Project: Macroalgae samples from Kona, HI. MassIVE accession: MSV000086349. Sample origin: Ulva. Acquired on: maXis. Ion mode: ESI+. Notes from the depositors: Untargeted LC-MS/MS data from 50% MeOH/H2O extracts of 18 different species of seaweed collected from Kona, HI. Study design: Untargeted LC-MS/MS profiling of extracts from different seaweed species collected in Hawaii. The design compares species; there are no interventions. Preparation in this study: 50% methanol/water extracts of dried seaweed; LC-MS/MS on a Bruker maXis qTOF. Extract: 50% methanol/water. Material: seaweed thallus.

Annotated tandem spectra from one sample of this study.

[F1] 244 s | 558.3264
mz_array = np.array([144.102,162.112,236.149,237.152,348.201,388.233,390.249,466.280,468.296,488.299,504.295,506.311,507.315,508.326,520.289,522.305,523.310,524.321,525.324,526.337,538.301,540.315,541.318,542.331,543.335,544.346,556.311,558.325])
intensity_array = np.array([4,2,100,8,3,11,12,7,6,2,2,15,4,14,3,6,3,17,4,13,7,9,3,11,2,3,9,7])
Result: Level 4: C28H48NO10+.
Fragment ions: 144.102 C7H14NO2+; 388.233 C19H34NO7+ loss of C9H14O3; 390.249 C19H36NO7+ loss of C9H12O3; 466.280 C25H40NO7+ loss of C3H8O3; 468.296 C25H42NO7+ loss of C3H6O3; 522.305 C28H44NO8+ loss of 2 H2O; 540.315 C28H46NO9+ loss of H2O; 558.325 precursor

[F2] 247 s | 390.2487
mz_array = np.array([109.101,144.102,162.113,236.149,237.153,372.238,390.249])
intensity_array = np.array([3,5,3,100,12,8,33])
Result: The ion is best explained as C19H36NO7+.
Fragment ions: 144.102 C7H14NO2+; 372.238 C19H34NO6+ loss of H2O; 390.249 precursor

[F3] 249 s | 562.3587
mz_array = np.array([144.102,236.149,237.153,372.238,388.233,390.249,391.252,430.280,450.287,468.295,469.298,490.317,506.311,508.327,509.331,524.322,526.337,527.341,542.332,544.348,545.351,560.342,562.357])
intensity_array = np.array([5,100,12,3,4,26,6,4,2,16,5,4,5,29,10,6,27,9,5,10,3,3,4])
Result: Tentative composition C28H52NO10+.
Fragment ions: 144.102 C7H14NO2+; 390.249 C19H36NO7+ loss of C9H16O3; 468.295 C25H42NO7+ loss of C3H10O3; 490.317 C28H44NO6+ loss of H8O4; 508.327 C28H46NO7+ loss of 3 H2O; 526.337 C28H48NO8+ loss of 2 H2O; 544.348 C28H50NO9+ loss of H2O; 562.357 precursor

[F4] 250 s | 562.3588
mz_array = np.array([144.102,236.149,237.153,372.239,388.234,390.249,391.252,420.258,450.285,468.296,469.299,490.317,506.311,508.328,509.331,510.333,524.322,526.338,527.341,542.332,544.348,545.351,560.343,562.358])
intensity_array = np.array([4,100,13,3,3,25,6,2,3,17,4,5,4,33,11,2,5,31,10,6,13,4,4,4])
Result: Tentative composition C28H52NO10+.
Fragment ions: 144.102 C7H14NO2+; 390.249 C19H36NO7+ loss of C9H16O3; 468.296 C25H42NO7+ loss of C3H10O3; 490.317 C28H44NO6+ loss of H8O4; 508.328 C28H46NO7+ loss of 3 H2O; 526.338 C28H48NO8+ loss of 2 H2O; 544.348 C28H50NO9+ loss of H2O; 562.358 precursor

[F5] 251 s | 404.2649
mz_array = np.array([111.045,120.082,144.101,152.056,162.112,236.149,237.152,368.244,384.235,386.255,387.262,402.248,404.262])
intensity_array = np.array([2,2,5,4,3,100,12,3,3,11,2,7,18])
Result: Tentative composition C20H38NO7+.
Fragment ions: 144.101 C7H14NO2+; 386.255 C20H36NO6+ loss of H2O; 404.262 precursor

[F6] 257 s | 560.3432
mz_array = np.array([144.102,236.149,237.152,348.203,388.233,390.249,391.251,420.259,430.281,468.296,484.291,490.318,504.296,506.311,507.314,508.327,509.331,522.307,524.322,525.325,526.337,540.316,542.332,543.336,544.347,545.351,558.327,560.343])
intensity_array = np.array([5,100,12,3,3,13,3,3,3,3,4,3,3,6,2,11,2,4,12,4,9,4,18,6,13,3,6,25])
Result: Ion C28H50NO10+; neutral C28H49NO10, RDBE 5; structure open.
Fragment ions: 144.102 C7H14NO2+; 390.249 C19H36NO7+ loss of C9H14O3; 484.291 C25H42NO8+ loss of C3H8O2; 506.311 C28H44NO7+ loss of 3 H2O; 524.322 C28H46NO8+ loss of 2 H2O; 542.332 C28H48NO9+ loss of H2O; 560.343 precursor

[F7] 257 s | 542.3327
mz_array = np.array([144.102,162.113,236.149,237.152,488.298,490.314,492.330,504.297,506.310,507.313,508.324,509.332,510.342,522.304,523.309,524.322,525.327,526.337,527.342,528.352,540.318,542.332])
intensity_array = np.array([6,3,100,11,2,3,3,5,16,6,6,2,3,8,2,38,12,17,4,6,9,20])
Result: Formula only (level 4): ion C28H48NO9+; adduct uncertain. Possibly an in-source product of F6.
Fragment ions: 144.102 C7H14NO2+; 506.310 C28H44NO7+ loss of 2 H2O; 524.322 C28H46NO8+ loss of H2O; 542.332 precursor

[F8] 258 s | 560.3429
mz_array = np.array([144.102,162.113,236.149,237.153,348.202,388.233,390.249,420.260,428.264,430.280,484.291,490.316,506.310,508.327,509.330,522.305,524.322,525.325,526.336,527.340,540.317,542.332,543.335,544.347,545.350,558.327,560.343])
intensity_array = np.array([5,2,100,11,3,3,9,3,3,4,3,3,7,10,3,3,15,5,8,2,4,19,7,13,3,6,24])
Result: Formula C28H49NO10 ([M+H]+), rings plus double bonds: 5. No structure assigned.
Fragment ions: 144.102 C7H14NO2+; 390.249 C19H36NO7+ loss of C9H14O3; 430.280 C22H40NO7+ loss of C6H10O3; 506.310 C28H44NO7+ loss of 3 H2O; 524.322 C28H46NO8+ loss of 2 H2O; 542.332 C28H48NO9+ loss of H2O; 560.343 precursor

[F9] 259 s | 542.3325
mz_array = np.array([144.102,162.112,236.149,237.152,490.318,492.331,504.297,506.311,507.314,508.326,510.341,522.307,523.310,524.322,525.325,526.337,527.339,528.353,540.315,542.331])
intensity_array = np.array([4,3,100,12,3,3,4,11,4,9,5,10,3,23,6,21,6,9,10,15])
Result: Level 4: C28H48NO9+. Possibly an in-source product of F6.
Fragment ions: 506.311 C28H44NO7+ loss of 2 H2O; 524.322 C28H46NO8+ loss of H2O; 542.331 precursor

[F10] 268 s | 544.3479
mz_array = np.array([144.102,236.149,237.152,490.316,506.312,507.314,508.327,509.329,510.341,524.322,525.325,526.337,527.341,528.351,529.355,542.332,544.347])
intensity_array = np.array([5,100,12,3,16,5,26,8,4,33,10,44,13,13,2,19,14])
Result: C28H50NO9+; most likely C28H49NO9 as [M+H]+. No structure assigned.
Fragment ions: 144.102 C7H14NO2+; 508.327 C28H46NO7+ loss of 2 H2O; 526.337 C28H48NO8+ loss of H2O; 544.347 precursor

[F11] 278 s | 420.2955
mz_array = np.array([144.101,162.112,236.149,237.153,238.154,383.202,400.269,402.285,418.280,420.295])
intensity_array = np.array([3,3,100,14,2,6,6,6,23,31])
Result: Formula C21H41NO7 ([M+H]+), rings plus double bonds: 2. No structure assigned.
Fragment ions: 402.285 C21H40NO6+ loss of H2O; 420.295 precursor

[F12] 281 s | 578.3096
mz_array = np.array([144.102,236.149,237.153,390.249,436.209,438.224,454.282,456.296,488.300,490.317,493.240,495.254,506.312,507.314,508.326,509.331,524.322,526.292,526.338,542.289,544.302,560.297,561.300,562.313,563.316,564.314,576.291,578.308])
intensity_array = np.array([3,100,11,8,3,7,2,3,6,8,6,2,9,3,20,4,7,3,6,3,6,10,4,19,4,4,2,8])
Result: Unknown.

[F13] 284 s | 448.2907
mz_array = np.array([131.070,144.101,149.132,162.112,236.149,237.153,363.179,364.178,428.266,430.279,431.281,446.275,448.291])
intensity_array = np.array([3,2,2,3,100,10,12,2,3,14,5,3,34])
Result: Level 4: C22H41NO8 | [M+H]+.
Fragment ions: 430.279 C22H40NO7+ loss of H2O; 448.291 precursor

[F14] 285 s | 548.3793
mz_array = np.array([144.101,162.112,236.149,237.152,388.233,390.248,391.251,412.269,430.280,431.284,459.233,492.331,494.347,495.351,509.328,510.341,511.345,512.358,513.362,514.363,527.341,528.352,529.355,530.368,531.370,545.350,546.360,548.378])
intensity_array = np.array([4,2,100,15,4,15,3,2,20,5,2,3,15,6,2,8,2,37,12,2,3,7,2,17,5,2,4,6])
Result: C28H54NO9+; most likely C28H53NO9 as [M+H]+. No structure assigned.
Fragment ions: 144.101 C7H14NO2+; 390.248 C19H36NO7+ loss of C9H18O2; 430.280 C22H40NO7+ loss of C6H14O2; 494.347 C28H48NO6+ loss of 3 H2O; 512.358 C28H50NO7+ loss of 2 H2O; 530.368 C28H52NO8+ loss of H2O; 548.378 precursor

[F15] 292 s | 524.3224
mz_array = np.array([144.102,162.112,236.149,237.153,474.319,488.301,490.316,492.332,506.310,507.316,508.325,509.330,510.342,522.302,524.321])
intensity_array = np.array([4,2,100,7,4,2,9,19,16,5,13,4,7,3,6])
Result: Precursor ion composition C28H46NO8+; no structure assigned.
Fragment ions: 506.310 C28H44NO7+ loss of H2O; 524.321 precursor

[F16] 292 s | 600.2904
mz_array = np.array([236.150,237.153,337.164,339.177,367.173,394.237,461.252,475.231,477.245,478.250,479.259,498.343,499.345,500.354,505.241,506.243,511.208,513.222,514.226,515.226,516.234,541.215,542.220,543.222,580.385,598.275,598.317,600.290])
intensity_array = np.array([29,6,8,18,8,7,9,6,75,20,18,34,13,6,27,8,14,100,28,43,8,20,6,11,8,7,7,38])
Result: Not annotated.

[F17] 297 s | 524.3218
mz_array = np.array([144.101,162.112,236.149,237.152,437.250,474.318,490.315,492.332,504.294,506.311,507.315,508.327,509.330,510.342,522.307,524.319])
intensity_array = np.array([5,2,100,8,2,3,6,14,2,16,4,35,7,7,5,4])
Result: The ion is best explained as C28H46NO8+.
Fragment ions: 144.101 C7H14NO2+; 506.311 C28H44NO7+ loss of H2O; 524.319 precursor

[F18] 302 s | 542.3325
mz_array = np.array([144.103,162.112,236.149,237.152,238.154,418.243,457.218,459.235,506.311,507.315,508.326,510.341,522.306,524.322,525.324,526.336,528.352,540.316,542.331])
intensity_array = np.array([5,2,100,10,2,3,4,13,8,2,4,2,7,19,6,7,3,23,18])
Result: Formula C28H47NO9 ([M+H]+), rings plus double bonds: 6. No structure assigned.
Fragment ions: 144.103 C7H14NO2+; 506.311 C28H44NO7+ loss of 2 H2O; 524.322 C28H46NO8+ loss of H2O; 542.331 precursor

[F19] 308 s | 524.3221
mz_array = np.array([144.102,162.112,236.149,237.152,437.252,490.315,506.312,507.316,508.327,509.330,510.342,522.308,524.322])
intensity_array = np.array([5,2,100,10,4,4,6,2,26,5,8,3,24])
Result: Precursor ion composition C28H46NO8+; no structure assigned.
Fragment ions: 144.102 C7H14NO2+; 506.312 C28H44NO7+ loss of H2O; 524.322 precursor

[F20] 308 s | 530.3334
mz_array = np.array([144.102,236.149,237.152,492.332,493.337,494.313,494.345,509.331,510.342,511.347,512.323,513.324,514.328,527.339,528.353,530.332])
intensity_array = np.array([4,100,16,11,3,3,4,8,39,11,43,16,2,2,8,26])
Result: Unknown.

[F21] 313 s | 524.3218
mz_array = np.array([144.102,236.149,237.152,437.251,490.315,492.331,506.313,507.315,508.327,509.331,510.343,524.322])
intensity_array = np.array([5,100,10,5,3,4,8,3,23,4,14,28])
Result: Formula only (level 4): ion C28H46NO8+; adduct uncertain.
Fragment ions: 144.102 C7H14NO2+; 506.313 C28H44NO7+ loss of H2O; 524.322 precursor

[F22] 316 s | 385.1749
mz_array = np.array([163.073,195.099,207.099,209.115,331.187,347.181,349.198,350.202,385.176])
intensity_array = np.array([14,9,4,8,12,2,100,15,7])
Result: C18H31ClNaO5+; most likely C18H31ClO5 as [M+Na]+. No structure assigned.
Fragment ions: 163.073 C8H12NaO2+; 195.099 C9H16NaO3+ loss of C9H15ClO2; 209.115 C10H18NaO3+ loss of C8H13ClO2; 349.198 C18H30NaO5+ loss of HCl; 385.176 precursor
